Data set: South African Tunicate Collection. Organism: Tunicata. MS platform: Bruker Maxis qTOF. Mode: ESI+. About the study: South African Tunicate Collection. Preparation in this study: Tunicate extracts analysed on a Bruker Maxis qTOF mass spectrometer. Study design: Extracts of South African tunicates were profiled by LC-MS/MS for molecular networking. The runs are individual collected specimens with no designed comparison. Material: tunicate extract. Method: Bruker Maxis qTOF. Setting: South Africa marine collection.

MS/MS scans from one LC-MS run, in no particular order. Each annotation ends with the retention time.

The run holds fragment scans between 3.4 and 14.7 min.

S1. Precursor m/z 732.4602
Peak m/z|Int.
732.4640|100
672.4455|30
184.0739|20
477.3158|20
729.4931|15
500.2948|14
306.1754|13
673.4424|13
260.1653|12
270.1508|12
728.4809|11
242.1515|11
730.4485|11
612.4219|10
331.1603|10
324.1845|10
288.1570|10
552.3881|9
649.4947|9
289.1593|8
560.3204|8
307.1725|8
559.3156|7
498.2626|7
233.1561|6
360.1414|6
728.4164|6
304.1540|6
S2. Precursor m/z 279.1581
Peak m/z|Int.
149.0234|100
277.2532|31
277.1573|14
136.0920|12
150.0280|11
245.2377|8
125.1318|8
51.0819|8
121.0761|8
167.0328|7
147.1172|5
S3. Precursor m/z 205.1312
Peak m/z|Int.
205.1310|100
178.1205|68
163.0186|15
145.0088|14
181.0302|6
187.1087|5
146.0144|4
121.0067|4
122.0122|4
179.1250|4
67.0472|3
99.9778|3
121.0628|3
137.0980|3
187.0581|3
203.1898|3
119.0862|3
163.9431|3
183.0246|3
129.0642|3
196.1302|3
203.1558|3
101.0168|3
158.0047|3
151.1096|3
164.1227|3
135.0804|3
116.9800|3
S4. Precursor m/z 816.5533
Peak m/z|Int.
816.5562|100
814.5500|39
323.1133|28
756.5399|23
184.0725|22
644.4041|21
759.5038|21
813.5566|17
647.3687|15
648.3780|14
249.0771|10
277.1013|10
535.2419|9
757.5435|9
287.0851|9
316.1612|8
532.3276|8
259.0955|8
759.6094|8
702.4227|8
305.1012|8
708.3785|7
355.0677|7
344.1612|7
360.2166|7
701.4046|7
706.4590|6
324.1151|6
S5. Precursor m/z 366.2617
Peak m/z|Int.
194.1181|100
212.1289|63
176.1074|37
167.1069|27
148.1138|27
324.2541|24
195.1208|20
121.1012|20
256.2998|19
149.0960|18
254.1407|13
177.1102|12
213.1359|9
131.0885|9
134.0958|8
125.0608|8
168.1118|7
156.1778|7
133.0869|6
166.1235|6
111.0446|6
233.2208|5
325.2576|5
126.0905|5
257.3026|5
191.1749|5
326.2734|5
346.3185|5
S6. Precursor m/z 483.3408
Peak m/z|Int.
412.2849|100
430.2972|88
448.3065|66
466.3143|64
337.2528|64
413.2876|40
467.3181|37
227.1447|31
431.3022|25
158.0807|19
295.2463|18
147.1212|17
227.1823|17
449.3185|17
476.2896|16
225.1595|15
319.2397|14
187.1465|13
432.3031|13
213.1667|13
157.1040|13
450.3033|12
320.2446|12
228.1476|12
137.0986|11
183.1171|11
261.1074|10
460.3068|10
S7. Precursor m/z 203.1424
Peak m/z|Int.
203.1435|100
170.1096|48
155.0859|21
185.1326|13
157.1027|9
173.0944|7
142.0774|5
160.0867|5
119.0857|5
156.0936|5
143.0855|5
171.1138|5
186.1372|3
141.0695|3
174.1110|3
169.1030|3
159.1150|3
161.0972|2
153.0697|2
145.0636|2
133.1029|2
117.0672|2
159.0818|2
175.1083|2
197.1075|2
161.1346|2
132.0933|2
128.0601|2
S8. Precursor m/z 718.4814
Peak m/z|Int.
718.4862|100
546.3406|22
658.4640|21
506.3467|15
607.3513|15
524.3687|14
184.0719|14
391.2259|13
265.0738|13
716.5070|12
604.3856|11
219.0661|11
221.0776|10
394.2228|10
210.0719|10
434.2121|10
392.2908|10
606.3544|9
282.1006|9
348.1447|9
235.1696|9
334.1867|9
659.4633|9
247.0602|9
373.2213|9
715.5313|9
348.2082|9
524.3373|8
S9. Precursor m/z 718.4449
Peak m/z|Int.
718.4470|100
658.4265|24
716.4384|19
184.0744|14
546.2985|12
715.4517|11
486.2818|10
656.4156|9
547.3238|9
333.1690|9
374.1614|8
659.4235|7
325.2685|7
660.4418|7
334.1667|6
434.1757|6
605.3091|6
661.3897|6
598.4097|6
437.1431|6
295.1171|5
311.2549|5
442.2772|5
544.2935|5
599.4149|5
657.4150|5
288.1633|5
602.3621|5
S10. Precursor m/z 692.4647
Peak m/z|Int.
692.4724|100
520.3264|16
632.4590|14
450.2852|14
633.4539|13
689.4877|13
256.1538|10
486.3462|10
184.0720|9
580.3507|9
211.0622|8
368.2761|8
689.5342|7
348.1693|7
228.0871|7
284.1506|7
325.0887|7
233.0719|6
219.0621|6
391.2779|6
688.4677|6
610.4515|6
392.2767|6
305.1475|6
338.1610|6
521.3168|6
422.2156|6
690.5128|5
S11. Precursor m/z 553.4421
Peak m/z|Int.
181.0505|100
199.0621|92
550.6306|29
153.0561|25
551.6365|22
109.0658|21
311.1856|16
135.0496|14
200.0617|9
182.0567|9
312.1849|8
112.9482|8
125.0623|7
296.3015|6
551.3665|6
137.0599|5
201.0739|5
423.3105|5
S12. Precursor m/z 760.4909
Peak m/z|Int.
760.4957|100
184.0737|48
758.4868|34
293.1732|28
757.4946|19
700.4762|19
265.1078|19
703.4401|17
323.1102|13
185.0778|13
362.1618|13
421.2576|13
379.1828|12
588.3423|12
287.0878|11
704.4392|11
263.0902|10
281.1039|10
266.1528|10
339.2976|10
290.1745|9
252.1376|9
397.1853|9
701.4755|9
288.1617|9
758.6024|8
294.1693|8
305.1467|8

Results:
S1 (732.4602): Formula only (level 4): ion C41H67NO8P+; adduct uncertain. tR 10.3 min.
Peak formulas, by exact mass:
184.0739 C5H15NO4P+
242.1515 C9H25NO4P+
260.1653 C16H22NO2+
270.1508 C17H20NO2+
288.1570 C10H27NO6P+
289.1593 C21H21O+
360.1414 C26H18NO+
477.3158 C28H46O4P+
498.2626 C25H41NO7P+
500.2948 C29H43NO4P+
612.4219 C37H59NO4P+
732.4640 C41H67NO8P+ (precursor)
S2 (279.1581): C16H23O4+; most likely C16H22O4 as [M+H]+. No structure assigned. Likely class: Benzene and substituted derivatives. tR 10.5 min.
Structure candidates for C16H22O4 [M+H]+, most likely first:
Diisobutyl phthalate, CC(C)COC(=O)c1ccccc1C(=O)OCC(C)C: 0.16
Dibutyl phthalate, CCCCOC(=O)c1ccccc1C(=O)OCCCC: 0.04
other: 0.80
Peak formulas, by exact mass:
125.1318 C9H17+
147.1172 C11H15+
149.0234 C8H5O3+
S3 (205.1312): C10H18N2NaO+; most likely C10H18N2O as [M+Na]+. No structure assigned. This ion alone may not settle the call. tR 4.1 min.
Peak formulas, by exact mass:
119.0862 C9H11+
121.0628 C6H10NaO+
178.1205 C9H17NNaO+
205.1310 C10H18N2NaO+ (precursor)
S4 (816.5533): Level 4: C47H79NO8P+. tR 11.0 min.
Peak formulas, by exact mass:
184.0725 C5H15NO4P+
249.0771 C13H13O5+
344.1612 C16H27NO5P+
644.4041 C37H59NO6P+
647.3687 C36H56O8P+
759.5038 C44H72O8P+
816.5562 C47H79NO8P+ (precursor)
S5 (366.2617): C21H36NO4+; most likely C21H35NO4 as [M+H]+. No structure assigned. Estimated probability 0.96. tR 8.7 min.
Peak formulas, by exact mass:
111.0446 C6H7O2+
121.1012 C9H13+
125.0608 C7H9O2+
126.0905 C7H12NO+
134.0958 C9H12N+
149.0960 C10H13O+
166.1235 C10H16NO+
167.1069 C10H15O2+
176.1074 C11H14NO+
194.1181 C11H16NO2+
212.1289 C11H18NO3+
254.1407 C13H20NO4+
324.2541 C19H34NO3+
S6 (483.3408): glycocholic acid, CC(CCC(=O)NCC(=O)O)C1CCC2C3C(O)CC4CC(O)CCC4(C)C3CC(O)C12C or a close isomer (C26H43NO6, [M+NH4]+). Likely class: Steroids and steroid derivatives. Estimated probability 0.92. tR 5.6 min.
Structure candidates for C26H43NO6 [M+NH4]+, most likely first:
glycocholic acid, CC(CCC(=O)NCC(=O)O)C1CCC2C3C(O)CC4CC(O)CCC4(C)C3CC(O)C12C: 0.44
CC(CCC(=O)NCC(=O)O)C1CCC2C3(O)CCC4CC(O)CCC4(C)C3CC(O)C12C: 0.07
CC(CCC(=O)NCC(=O)O)C1CCC2C3CC(O)C4CC(O)CCC4(C)C3CC(O)C12C: 0.04
other: 0.45
Peak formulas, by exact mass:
158.0807 C7H12NO3+
183.1171 C14H15+
225.1595 C12H21N2O2+
227.1447 C16H19O+
261.1074 C10H17N2O6+
319.2397 C19H31N2O2+
320.2446 C16H34NO5+
337.2528 C24H33O+
412.2849 C26H38NO3+
430.2972 C26H40NO4+
448.3065 C26H42NO5+
466.3143 C26H44NO6+
S7 (203.1424): Composition C14H19O+; not identified further. Estimated probability 1.00. tR 7.5 min.
Peak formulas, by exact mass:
119.0857 C9H11+
141.0695 C11H9+
143.0855 C11H11+
155.0859 C12H11+
157.1027 C12H13+
159.0818 C11H11O+
161.0972 C11H13O+
185.1326 C14H17+
203.1435 C14H19O+ (precursor)
S8 (718.4814): Precursor ion composition C41H69NO7P+; no structure assigned. tR 11.2 min.
Peak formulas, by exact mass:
219.0661 C12H11O4+
235.1696 C15H23O2+
392.2908 C20H43NO4P+
434.2121 C23H33NO5P+
606.3544 C33H53NO7P+
658.4640 C39H65NO5P+
718.4862 C41H69NO7P+ (precursor)
S9 (718.4449): Lipid: PC 32:8 (C40H64NO8P, [M+H]+). Sum composition; the individual chains are not resolved. tR 9.7 min.
Peak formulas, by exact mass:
184.0744 C5H15NO4P+
334.1667 C18H24NO5+
434.1757 C22H29NO6P+
486.2818 C28H41NO4P+
546.2985 C30H45NO6P+
602.3621 C34H53NO6P+
658.4265 C38H61NO6P+
660.4418 C38H63NO6P+
661.3897 C37H58O8P+
718.4470 C40H65NO8P+ (precursor)
S10 (692.4647): Level 4: C39H67NO7P+. tR 10.6 min.
Peak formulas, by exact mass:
219.0621 C5H16O7P+
256.1538 C13H22NO4+
692.4724 C39H67NO7P+ (precursor)
S11 (553.4421): C33H61O6+; most likely C33H60O6 as [M+H]+. No structure assigned. Estimated probability 0.95. tR 12.1 min.
Structure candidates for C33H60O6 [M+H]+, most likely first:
tris(2-ethylhexyl) cyclohexane-1,2,4-tricarboxylate, CCCCC(CC)COC(=O)C1CCC(C(=O)OCC(CC)CCCC)C(C(=O)OCC(CC)CCCC)C1: 0.18
tris(2-ethylhexyl) cyclohexane-1,2,3-tricarboxylate, CCCCC(CC)COC(=O)C1CCCC(C(=O)OCC(CC)CCCC)C1C(=O)OCC(CC)CCCC: 0.13
trioctyl cyclohexane-1,3,5-tricarboxylate, CCCCCCCCOC(=O)C1CC(C(=O)OCCCCCCCC)CC(C(=O)OCCCCCCCC)C1: 0.06
tris(2-ethylhexyl) cyclohexane-1,3,5-tricarboxylate, CCCCC(CC)COC(=O)C1CC(C(=O)OCC(CC)CCCC)CC(C(=O)OCC(CC)CCCC)C1: 0.04
tris(6-methylheptyl) cyclohexane-1,3,5-tricarboxylate, CC(C)CCCCCOC(=O)C1CC(C(=O)OCCCCCC(C)C)CC(C(=O)OCCCCCC(C)C)C1: 0.03
other: 0.56
Peak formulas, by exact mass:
109.0658 C7H9O+
137.0599 C8H9O2+
153.0561 C8H9O3+
181.0505 C9H9O4+
199.0621 C9H11O5+
311.1856 C17H27O5+
423.3105 C25H43O5+
S12 (760.4909): Formula only (level 4): ion C43H71NO8P+; adduct uncertain. tR 10.7 min.
Peak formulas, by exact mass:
184.0737 C5H15NO4P+
265.1078 C14H17O5+
288.1617 C17H22NO3+
290.1745 C17H24NO3+
293.1732 C17H25O4+
294.1693 C16H24NO4+
588.3423 C33H51NO6P+
703.4401 C40H64O8P+
760.4957 C43H71NO8P+ (precursor)
